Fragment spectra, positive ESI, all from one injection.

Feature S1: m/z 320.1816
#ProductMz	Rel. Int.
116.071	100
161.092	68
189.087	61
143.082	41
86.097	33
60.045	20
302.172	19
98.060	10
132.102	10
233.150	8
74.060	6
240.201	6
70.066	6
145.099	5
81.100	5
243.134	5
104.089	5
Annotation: C13H26N3O6+; most likely C13H25N3O6 as [M+H]+. No structure assigned. Class: Carboxylic acids and derivatives. tR 0.7 min.
Peak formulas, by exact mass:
60.045 C2H6NO+
70.066 C4H8N+
74.060 C3H8NO+
86.097 C5H12N+
98.060 C5H8NO+
116.071 C5H10NO2+
132.102 C6H14NO2+
143.082 C6H11N2O2+
161.092 C6H13N2O3+
189.087 C7H13N2O4+
233.150 C10H21N2O4+
243.134 C11H19N2O4+
302.172 C13H24N3O5+
Ranked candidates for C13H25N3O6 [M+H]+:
Ser-Thr-Ile, CCC(C)C(NC(=O)C(NC(=O)C(N)CO)C(C)O)C(=O)O 10%
Ser-Thr-Leu, CC(C)CC(NC(=O)C(NC(=O)C(N)CO)C(C)O)C(=O)O 10%
none of these 80%

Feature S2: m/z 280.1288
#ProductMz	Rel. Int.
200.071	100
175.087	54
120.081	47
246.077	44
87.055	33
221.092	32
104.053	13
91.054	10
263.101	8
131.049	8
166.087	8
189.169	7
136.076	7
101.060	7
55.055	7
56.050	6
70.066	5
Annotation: [M+H]+ of C13H17N3O4. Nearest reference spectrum asparaginyl-phenylalanine, NC(=O)CC(N)C(=O)NC(Cc1ccccc1)C(=O)O; the fit is partial, so an isomer is as likely. (Organic acids and derivatives > Carboxylic acids and derivatives). tR 0.8 min.
Peak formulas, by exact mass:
87.055 C3H7N2O+
91.054 C7H7+
120.081 C8H10N+
131.049 C9H7O+
166.087 C9H12NO2+
175.087 C10H11N2O+
200.071 C12H10NO2+
221.092 C11H13N2O3+

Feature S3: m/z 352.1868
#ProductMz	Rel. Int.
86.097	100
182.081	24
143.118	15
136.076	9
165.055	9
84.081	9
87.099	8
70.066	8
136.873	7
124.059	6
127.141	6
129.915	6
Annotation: C17H26N3O5+; most likely C17H25N3O5 as [M+H]+. No structure assigned. Class: Polypeptides. tR 2.1 min.
Peak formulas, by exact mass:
70.066 C4H8N+
84.081 C5H10N+
86.097 C5H12N+
136.076 C8H10NO+
143.118 C7H15N2O+
165.055 C9H9O3+
182.081 C9H12NO3+
Ranked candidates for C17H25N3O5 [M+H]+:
Ile-Gly-Tyr, CCC(C)C(N)C(=O)NCC(=O)NC(Cc1ccc(O)cc1)C(=O)O 47%
Gly-Leu-Tyr, CC(C)CC(NC(=O)CN)C(=O)NC(Cc1ccc(O)cc1)C(=O)O 5%
Leu-Gly-Tyr, CC(C)CC(N)C(=O)NCC(=O)NC(Cc1ccc(O)cc1)C(=O)O 3%
none of these 45%

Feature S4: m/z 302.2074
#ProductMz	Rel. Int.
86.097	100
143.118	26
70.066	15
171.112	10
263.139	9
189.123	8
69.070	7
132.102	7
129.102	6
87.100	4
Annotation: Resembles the [M+H]+ spectrum of Leucylvaline (CC(C)CC(N)C(=O)NC(C(=O)O)C(C)C, m/z 231.1703); the precursor differs by +C3H5NO. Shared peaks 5, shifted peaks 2. Formula C14H27N3O4, [M+H]+. The link is tentative. tR 2.7 min.
Peak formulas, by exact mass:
69.070 C5H9+
70.066 C4H8N+
86.097 C5H12N+
132.102 C6H14NO2+
143.118 C7H15N2O+
189.123 C8H17N2O3+

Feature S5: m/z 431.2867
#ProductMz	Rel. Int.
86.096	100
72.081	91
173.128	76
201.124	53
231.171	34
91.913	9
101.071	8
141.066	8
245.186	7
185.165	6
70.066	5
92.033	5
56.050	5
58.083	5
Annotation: C20H39N4O6+; most likely C20H38N4O6 as [M+H]+. No structure assigned. tR 2.8 min.
Peak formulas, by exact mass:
56.050 C3H6N+
70.066 C4H8N+
72.081 C4H10N+
86.096 C5H12N+
101.071 C4H9N2O+
141.066 C6H9N2O2+
173.128 C8H17N2O2+
185.165 C10H21N2O+
201.124 C9H17N2O3+
231.171 C11H23N2O3+
245.186 C12H25N2O3+

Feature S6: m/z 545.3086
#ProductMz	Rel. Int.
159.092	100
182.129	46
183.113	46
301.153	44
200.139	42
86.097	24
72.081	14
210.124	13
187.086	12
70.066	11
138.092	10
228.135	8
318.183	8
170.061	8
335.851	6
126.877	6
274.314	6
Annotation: C27H41N6O6+; most likely C27H40N6O6 as [M+H]+. No structure assigned. Class: Polypeptides. tR 3.4 min.
Peak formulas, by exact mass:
70.066 C4H8N+
72.081 C4H10N+
86.097 C5H12N+
138.092 C8H12NO+
159.092 C10H11N2+
170.061 C11H8NO+
182.129 C9H16N3O+
183.113 C9H15N2O2+
187.086 C11H11N2O+
200.139 C9H18N3O2+
210.124 C10H16N3O2+
228.135 C10H18N3O3+

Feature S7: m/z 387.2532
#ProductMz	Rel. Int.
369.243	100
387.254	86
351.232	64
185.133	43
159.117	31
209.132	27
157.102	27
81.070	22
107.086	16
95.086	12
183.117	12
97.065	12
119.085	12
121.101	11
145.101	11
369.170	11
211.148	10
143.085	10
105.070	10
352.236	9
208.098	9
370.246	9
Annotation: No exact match. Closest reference: Gitoxigenin, CC12CCC(O)CC1CCC1C2CCC2(C)C(C3=CC(=O)OC3)C(O)CC12O ([M+H-H2O]+ 373.2373), shifted by +14.0157 (+CH2). 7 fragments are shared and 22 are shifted. Ion formula C24H35O4+. The link is tentative. tR 3.6 min.
Peak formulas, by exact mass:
81.070 C6H9+
95.086 C7H11+
105.070 C8H9+
107.086 C8H11+
119.085 C9H11+
121.101 C9H13+
143.085 C11H11+
145.101 C11H13+
157.102 C12H13+
159.117 C12H15+
183.117 C14H15+
185.133 C14H17+
209.132 C16H17+
211.148 C16H19+
351.232 C24H31O2+
369.243 C24H33O3+
387.254 C24H35O4+ (precursor)

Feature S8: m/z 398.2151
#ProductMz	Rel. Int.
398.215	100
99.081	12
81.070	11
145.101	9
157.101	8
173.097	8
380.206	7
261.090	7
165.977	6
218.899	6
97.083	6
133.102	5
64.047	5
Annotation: Formula C18H33NO7 ([M+Na]+), rings plus double bonds: 3. No structure assigned. tR 3.6 min.
Peak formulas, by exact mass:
81.070 C6H9+
99.081 C6H11O+
133.102 C10H13+
145.101 C11H13+
157.101 C12H13+
173.097 C12H13O+
380.206 C18H31NNaO6+
398.215 C18H33NNaO7+ (precursor)

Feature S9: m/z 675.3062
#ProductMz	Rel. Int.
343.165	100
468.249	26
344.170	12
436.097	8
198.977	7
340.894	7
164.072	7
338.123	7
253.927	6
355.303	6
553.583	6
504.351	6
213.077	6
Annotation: Unassigned. tR 3.8 min.

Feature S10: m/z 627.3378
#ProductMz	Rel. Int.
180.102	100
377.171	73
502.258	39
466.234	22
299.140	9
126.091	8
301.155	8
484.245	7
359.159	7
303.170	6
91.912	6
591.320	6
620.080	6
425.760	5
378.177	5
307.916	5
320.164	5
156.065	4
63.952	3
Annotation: C33H47N4O8+; most likely C33H46N4O8 as [M+H]+. No structure assigned. Class: Tetrapyrroles and derivatives. tR 3.9 min.
Peak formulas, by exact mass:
126.091 C7H12NO+
156.065 C7H10NO3+
180.102 C10H14NO2+
299.140 C17H19N2O3+
301.155 C17H21N2O3+
303.170 C17H23N2O3+
320.164 C21H22NO2+
359.159 C19H23N2O5+
377.171 C19H25N2O6+
466.234 C26H32N3O5+
484.245 C26H34N3O6+
502.258 C31H36NO5+
591.320 C33H43N4O6+

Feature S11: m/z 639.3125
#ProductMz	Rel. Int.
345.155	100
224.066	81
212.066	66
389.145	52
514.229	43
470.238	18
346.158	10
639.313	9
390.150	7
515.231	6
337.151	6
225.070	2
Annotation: No annotation. tR 3.9 min.

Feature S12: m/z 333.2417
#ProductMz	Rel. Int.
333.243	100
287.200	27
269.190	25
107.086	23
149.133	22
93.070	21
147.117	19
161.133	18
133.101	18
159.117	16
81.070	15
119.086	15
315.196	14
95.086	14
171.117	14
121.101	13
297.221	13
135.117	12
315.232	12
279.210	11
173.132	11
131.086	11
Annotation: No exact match. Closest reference: Dihydrotestosterone, CC12CCC3C(CCC4CC(=O)CCC43C)C1CCC2O ([M+H]+ 291.2319), shifted by +42.0106 (+C2H2O). 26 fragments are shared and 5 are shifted. Likely C21H32O3, observed as [M+H]+. The formula is firmer than the structure. tR 4.2 min.
Peak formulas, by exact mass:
81.070 C6H9+
93.070 C7H9+
95.086 C7H11+
107.086 C8H11+
119.086 C9H11+
121.101 C9H13+
131.086 C10H11+
133.101 C10H13+
135.117 C10H15+
147.117 C11H15+
149.133 C11H17+
159.117 C12H15+
161.133 C12H17+
171.117 C13H15+
173.132 C13H17+
269.190 C19H25O+
297.221 C21H29O+
315.232 C21H31O2+
333.243 C21H33O3+ (precursor)

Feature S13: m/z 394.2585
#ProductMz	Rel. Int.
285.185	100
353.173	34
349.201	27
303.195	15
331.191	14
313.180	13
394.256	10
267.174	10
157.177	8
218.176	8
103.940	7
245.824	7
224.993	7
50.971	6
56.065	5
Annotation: C22H36NO5+; most likely C22H32O5 as [M+NH4]+. No structure assigned. tR 4.9 min.
Peak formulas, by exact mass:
218.176 C11H24NO3+
267.174 C19H23O+
285.185 C19H25O2+
303.195 C19H27O3+
313.180 C20H25O3+
331.191 C20H27O4+
349.201 C20H29O5+
394.256 C22H36NO5+ (precursor)
Ranked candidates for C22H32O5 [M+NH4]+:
CCOC1C=C(CCC2(C)C(C)CCC3(C)C(C(=O)O)=CCCC32)C(=O)O1 7%
CCOC1OC(=O)C2=C1C1(C)CCC3C(C)(C(=O)O)CCCC3(C)C1CC2 (in silico) 4%
CCOC12CC3C(CCC4C(C)(C(=O)O)CCCC34C)C(C)C1=CC(=O)O2 (in silico) 3%
none of these 86%

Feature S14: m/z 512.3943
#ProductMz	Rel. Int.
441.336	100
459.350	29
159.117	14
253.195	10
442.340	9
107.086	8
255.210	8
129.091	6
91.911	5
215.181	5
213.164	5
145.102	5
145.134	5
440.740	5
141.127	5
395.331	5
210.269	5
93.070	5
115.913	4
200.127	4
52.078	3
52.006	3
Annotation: C29H54NO6+; most likely C29H50O6 as [M+NH4]+. No structure assigned. Class: Steroids and steroid derivatives. tR 5.6 min.
Peak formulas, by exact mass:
93.070 C7H9+
107.086 C8H11+
129.091 C7H13O2+
141.127 C9H17O+
145.102 C11H13+
159.117 C12H15+
213.164 C16H21+
253.195 C19H25+
255.210 C19H27+
395.331 C28H43O+
441.336 C29H45O3+

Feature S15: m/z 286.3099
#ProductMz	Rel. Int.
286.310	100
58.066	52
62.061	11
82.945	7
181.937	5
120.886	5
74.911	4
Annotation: Ion formula C18H40NO+; adduct and structure open. tR 6.9 min.
Peak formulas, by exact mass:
58.066 C3H8N+
62.061 C2H8NO+
286.310 C18H40NO+ (precursor)

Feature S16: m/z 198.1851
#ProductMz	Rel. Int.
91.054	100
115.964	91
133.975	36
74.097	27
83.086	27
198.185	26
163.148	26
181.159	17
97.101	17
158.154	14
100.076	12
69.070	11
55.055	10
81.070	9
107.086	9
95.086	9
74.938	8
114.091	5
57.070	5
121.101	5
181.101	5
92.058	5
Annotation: Ion formula C12H24NO+; adduct and structure open. tR 8.2 min.
Peak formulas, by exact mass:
55.055 C4H7+
57.070 C4H9+
69.070 C5H9+
74.097 C4H12N+
81.070 C6H9+
83.086 C6H11+
91.054 C7H7+
95.086 C7H11+
97.101 C7H13+
100.076 C5H10NO+
107.086 C8H11+
114.091 C6H12NO+
121.101 C9H13+
158.154 C9H20NO+
163.148 C12H19+
181.159 C12H21O+
198.185 C12H24NO+ (precursor)

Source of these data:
Organism: Rattus norvegicus
Acquired on: Q Exactive
Preparation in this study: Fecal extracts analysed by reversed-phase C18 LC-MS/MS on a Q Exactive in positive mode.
Material: feces
Treatment: prebiotic diet
Setting: chronic disruption of rhythms
Study: ONR Primary - Rat - fecal
Keywords: ONR, Stool, metabolomics, sleep, GNPS
Accession: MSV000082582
